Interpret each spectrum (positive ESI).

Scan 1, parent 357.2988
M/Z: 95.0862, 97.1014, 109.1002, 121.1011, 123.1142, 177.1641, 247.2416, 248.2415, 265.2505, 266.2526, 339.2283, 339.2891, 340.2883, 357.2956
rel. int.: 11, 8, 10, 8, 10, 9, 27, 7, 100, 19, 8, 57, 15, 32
annotation: -, C7H13+, C8H13+, C9H13+, -, -, C18H31+, -, C18H33O+ (C3H8O3 lost), -, -, C21H39O3+ (H2O lost), -, -
Interpretation: Ion C21H41O4+, likely [M+H]+ of C21H40O4; structure open. Class: Glycerolipids. Confidence 0.94. RT 10.4 min.

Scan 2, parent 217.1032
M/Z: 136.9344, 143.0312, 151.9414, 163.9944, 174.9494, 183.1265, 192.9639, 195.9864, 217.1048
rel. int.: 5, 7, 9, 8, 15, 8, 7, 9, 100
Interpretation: Unassigned. RT 9.6 min.

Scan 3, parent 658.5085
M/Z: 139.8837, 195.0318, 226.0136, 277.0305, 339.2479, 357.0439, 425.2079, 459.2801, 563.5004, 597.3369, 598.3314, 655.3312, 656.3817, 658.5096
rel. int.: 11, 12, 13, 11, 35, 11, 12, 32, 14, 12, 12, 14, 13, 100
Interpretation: No confident match or formula. RT 9.8 min.

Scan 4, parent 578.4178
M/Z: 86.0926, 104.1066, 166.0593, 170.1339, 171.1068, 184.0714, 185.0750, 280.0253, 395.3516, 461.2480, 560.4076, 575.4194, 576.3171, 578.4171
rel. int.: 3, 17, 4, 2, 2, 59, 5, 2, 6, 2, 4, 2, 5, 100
annotation: -, C5H14NO+, -, -, -, C5H15NO4P+, -, -, -, -, -, -, -, C30H61NO7P+ precursor
Interpretation: [M+H]+ of LPC 22:1, C30H60NO7P (rule-based lipid annotation). The chain is known only by its carbons and double bonds. RT 10.2 min.

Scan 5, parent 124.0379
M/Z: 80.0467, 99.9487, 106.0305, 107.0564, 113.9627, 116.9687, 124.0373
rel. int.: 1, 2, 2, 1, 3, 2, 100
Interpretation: Not annotated. RT 9.9 min.

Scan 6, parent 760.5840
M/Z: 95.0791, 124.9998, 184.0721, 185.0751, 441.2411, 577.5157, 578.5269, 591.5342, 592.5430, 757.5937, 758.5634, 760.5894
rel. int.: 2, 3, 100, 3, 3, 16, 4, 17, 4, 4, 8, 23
annotation: -, -, C5H15NO4P+, -, -, C37H69O4+, -, -, C41H70NO+, -, -, -
Interpretation: PC 34:1, C42H82NO8P, [M+H]+; phosphatidylcholine by its class-specific fragments. RT 10.1 min.

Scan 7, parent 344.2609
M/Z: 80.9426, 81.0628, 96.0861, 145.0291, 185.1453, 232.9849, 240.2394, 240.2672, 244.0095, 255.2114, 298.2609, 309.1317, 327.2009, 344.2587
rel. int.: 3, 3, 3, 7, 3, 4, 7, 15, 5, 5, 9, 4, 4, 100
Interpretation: Unknown. RT 9.6 min.

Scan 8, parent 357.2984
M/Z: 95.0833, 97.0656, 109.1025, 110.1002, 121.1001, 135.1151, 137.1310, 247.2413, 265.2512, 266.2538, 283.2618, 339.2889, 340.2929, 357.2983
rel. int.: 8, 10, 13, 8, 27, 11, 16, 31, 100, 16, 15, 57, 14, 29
annotation: -, -, -, -, C9H13+, C10H15+, C10H17+, C18H31+, C18H33O+ (C3H8O3 lost), -, C18H35O2+ (C3H6O2 lost), C21H39O3+ (H2O lost), -, C21H41O4+ precursor
Interpretation: C21H40O4, [M+H]+: MG 18:1 or an isomer (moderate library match). (monoacylglycerol). RT 10.3 min.

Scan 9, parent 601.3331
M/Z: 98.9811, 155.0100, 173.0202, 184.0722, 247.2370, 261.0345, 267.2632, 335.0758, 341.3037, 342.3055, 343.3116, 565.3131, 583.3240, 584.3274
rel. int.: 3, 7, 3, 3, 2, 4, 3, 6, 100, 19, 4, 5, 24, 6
annotation: -, C3H8O5P+, -, -, -, C6H14O9P+, -, -, C21H41O3+, -, -, -, -, -
Interpretation: [M+H]+ of LPI 18:0, C27H53O12P. Confidence 0.94. RT 9.4 min.

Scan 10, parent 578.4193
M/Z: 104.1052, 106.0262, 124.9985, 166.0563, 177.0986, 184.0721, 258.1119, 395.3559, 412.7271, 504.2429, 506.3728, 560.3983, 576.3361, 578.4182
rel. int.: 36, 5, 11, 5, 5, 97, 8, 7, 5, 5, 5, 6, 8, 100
annotation: C5H14NO+, -, C2H6O4P+, -, -, C5H15NO4P+, -, -, -, -, C30H53NO3P+ (H8O4 lost), -, -, C30H61NO7P+ precursor
Interpretation: Fragments are those of a lysophosphatidylcholine. Mass fits LPC 22:1, C30H60NO7P, as [M+H]+. Double-bond position and branching are not determined. RT 10.2 min.

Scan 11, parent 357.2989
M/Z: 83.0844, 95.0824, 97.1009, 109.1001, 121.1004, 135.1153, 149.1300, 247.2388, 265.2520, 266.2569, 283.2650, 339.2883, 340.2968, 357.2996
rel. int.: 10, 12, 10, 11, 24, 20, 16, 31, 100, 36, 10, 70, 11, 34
annotation: C6H11+, -, C7H13+, C8H13+, C9H13+, C10H15+, -, C18H31+, C18H33O+ (C3H8O3 lost), -, -, C21H39O3+ (H2O lost), -, C21H41O4+ precursor
Interpretation: C21H40O4, [M+H]+: MG 18:1 or an isomer (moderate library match). The chain is known only by its carbons and double bonds. (monoacylglycerol). RT 10.5 min.

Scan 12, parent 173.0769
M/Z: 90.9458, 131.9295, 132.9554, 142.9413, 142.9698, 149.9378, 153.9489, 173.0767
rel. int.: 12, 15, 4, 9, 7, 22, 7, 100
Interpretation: Unknown. RT 9.5 min.

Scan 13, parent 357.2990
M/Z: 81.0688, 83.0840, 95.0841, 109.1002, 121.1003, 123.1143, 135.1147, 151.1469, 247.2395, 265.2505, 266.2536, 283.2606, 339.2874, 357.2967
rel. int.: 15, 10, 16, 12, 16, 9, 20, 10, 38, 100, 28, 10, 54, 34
annotation: C6H9+, C6H11+, C7H11+, C8H13+, C9H13+, -, C10H15+, C11H19+, C18H31+, C18H33O+ (C3H8O3 lost), -, C18H35O2+ (C3H6O2 lost), C21H39O3+ (H2O lost), C21H41O4+ precursor
Interpretation: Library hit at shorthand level: MG 18:1 | C21H40O4 | [M+H]+. Class: monoacylglycerol. RT 10.5 min.

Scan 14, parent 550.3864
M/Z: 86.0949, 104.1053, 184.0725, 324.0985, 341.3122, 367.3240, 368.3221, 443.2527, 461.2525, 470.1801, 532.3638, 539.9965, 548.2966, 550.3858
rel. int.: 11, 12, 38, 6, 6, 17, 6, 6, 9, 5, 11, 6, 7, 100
annotation: C5H12N+, C5H14NO+, C5H15NO4P+, -, -, -, -, -, -, -, -, -, -, C28H57NO7P+ precursor
Interpretation: lysophosphatidylcholine; LPC 20:1; C28H56NO7P; [M+H]+. Double-bond position and branching are not determined. RT 9.4 min.

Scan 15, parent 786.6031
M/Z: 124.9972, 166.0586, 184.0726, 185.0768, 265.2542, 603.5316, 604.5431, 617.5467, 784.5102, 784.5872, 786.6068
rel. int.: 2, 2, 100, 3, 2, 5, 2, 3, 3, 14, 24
annotation: -, -, C5H15NO4P+, -, -, C39H71O4+, -, -, -, -, -
Interpretation: Composition C44H85NO8P+; not identified further. Class: Glycerophospholipids. Confidence 1.00. RT 10.0 min.

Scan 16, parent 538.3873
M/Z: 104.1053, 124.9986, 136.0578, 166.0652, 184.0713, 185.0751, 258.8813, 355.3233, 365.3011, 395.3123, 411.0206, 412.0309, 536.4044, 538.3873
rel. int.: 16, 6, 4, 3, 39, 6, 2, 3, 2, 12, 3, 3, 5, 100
annotation: C5H14NO+, C2H6O4P+, -, -, C5H15NO4P+, -, -, -, -, C24H43O4+, -, -, -, C27H57NO7P+ precursor
Interpretation: Fragments are those of a lysophosphatidylcholine. Mass fits LPC 19:0, C27H56NO7P, as [M+H]+. Branching and the place of the chain on the backbone are not determined. RT 9.6 min.

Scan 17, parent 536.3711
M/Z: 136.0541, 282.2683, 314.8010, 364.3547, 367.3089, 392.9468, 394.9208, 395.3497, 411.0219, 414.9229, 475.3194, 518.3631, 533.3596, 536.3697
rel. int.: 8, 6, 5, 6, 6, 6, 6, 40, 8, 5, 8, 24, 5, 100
annotation: -, -, -, C24H46NO+, -, -, -, C25H47O3+, -, -, -, -, -, C27H55NO7P+ precursor
Interpretation: [M+H]+ of LPE 22:1, C27H54NO7P (rule-based lipid annotation). Double-bond position and branching are not determined. RT 10.1 min.

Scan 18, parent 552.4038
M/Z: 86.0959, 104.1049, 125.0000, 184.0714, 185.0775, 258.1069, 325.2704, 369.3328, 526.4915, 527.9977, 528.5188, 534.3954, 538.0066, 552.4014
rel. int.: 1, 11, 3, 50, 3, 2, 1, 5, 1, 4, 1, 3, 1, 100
annotation: -, C5H14NO+, C2H6O4P+, C5H15NO4P+, -, C8H21NO6P+, -, C23H45O3+, -, -, -, -, -, C28H59NO7P+ precursor
Interpretation: [M+H]+ of LPC 20:0, C28H58NO7P (rule-based lipid annotation). Branching and the place of the chain on the backbone are not determined. RT 10.0 min.

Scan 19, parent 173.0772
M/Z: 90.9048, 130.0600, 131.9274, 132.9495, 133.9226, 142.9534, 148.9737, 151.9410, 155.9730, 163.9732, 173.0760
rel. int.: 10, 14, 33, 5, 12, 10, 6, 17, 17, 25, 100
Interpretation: Unassigned. RT 9.7 min.

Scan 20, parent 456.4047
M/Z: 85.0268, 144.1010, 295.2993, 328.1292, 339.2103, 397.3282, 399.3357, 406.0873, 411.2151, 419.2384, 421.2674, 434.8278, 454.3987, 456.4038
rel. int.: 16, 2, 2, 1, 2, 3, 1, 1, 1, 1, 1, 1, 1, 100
annotation: C4H5O2+, C7H14NO2+, C20H39O+, -, -, C24H45O4+ (C3H9N lost), -, -, -, -, -, -, -, C27H54NO4+ precursor
Interpretation: CAR 20:0, C27H53NO4, [M+H]+; acylcarnitine by its class-specific fragments. The spectrum gives chain length, not branching or attachment site. RT 10.4 min.

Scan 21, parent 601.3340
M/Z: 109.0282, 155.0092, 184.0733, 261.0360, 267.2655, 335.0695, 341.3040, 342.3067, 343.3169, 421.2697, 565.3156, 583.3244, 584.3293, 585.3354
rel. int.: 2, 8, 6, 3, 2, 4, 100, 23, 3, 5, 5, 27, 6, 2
annotation: -, C3H8O5P+, -, -, -, C9H20O11P+, C21H41O3+, -, -, C21H42O6P+, -, -, -, -
Interpretation: [M+H]+ of LPI 18:0, C27H53O12P. Confidence 0.94. RT 9.4 min.

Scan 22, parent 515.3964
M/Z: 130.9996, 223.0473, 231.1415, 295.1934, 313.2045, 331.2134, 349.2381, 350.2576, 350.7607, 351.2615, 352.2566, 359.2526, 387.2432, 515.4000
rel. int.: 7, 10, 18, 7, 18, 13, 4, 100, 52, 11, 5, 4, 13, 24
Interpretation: Unassigned. RT 10.3 min.

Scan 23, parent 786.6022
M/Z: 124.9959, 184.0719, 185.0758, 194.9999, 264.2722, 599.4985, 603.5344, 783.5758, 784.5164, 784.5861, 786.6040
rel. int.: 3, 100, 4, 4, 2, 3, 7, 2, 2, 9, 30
annotation: -, C5H15NO4P+, -, -, -, -, -, -, -, -, -
Interpretation: Level 3: PC 36:2 | C44H84NO8P | [M+H]+. RT 10.0 min.

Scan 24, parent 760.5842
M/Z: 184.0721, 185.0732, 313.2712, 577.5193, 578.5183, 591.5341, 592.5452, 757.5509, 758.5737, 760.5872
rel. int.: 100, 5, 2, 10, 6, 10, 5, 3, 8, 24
annotation: C5H15NO4P+, -, -, -, C33H73NO4P+, -, -, -, -, C42H83NO8P+ precursor
Interpretation: Lipid: PC 34:1 (C42H82NO8P, [M+H]+). RT 10.2 min.

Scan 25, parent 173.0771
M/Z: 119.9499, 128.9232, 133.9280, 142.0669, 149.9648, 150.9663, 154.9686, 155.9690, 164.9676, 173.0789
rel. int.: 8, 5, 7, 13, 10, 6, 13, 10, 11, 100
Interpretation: Unassigned. RT 10.2 min.

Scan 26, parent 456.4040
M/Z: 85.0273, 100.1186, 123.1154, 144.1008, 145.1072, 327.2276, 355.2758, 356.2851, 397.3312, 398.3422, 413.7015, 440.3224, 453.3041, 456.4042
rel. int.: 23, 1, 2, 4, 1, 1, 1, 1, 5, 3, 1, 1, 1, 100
annotation: C4H5O2+, -, C9H15+, C7H14NO2+, -, -, -, -, -, -, -, -, -, C27H54NO4+ precursor
Interpretation: Fragments are those of a acylcarnitine. Mass fits CAR 20:0, C27H53NO4, as [M+H]+. Branching and the place of the chain on the backbone are not determined. RT 10.4 min.

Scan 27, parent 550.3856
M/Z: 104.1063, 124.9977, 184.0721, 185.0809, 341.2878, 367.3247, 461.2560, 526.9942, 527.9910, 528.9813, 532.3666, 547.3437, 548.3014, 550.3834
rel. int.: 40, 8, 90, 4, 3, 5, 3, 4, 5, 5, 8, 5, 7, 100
annotation: C5H14NO+, C2H6O4P+, C5H15NO4P+, -, -, -, -, -, -, -, -, -, -, C28H57NO7P+ precursor
Interpretation: Lipid: LPC 20:1 (C28H56NO7P, [M+H]+). Double-bond position and branching are not determined. RT 9.4 min.

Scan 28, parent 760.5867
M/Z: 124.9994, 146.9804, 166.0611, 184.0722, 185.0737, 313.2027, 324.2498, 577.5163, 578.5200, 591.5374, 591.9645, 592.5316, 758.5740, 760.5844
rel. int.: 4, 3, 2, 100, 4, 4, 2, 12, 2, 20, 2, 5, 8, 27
annotation: -, -, -, C5H15NO4P+, -, -, -, C37H69O4+, -, -, -, -, -, C42H83NO8P+ precursor
Interpretation: Ion C42H83NO8P+, likely [M+H]+ of C42H82NO8P; structure open. Class: Glycerophospholipids. Confidence 1.00. RT 10.1 min.

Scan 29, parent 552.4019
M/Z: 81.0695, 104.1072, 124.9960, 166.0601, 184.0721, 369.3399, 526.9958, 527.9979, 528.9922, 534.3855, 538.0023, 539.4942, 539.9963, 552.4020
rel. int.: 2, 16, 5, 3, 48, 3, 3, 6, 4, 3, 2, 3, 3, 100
annotation: C6H9+, C5H14NO+, -, -, C5H15NO4P+, -, -, -, -, C28H57NO6P+ (H2O lost), -, -, -, C28H59NO7P+ precursor
Interpretation: Lipid: LPC 20:0 (C28H58NO7P, [M+H]+). The spectrum gives chain length, not branching or attachment site. RT 10.1 min.

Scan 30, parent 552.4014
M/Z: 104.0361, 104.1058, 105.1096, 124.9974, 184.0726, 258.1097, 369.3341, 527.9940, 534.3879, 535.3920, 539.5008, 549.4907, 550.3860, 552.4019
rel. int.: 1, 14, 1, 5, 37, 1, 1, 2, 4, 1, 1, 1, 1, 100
annotation: -, C5H14NO+, -, -, C5H15NO4P+, -, -, -, C28H57NO6P+ (H2O lost), -, -, -, -, C28H59NO7P+ precursor
Interpretation: Level 3: LPC 20:0 | C28H58NO7P | [M+H]+. Branching and the place of the chain on the backbone are not determined. RT 10.1 min.

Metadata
Organism or sample type: Mus musculus
MS platform: Bruker impact HD (Q-TOF)
Preparation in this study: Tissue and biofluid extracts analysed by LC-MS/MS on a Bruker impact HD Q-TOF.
Time: embryonic day 17.5
Data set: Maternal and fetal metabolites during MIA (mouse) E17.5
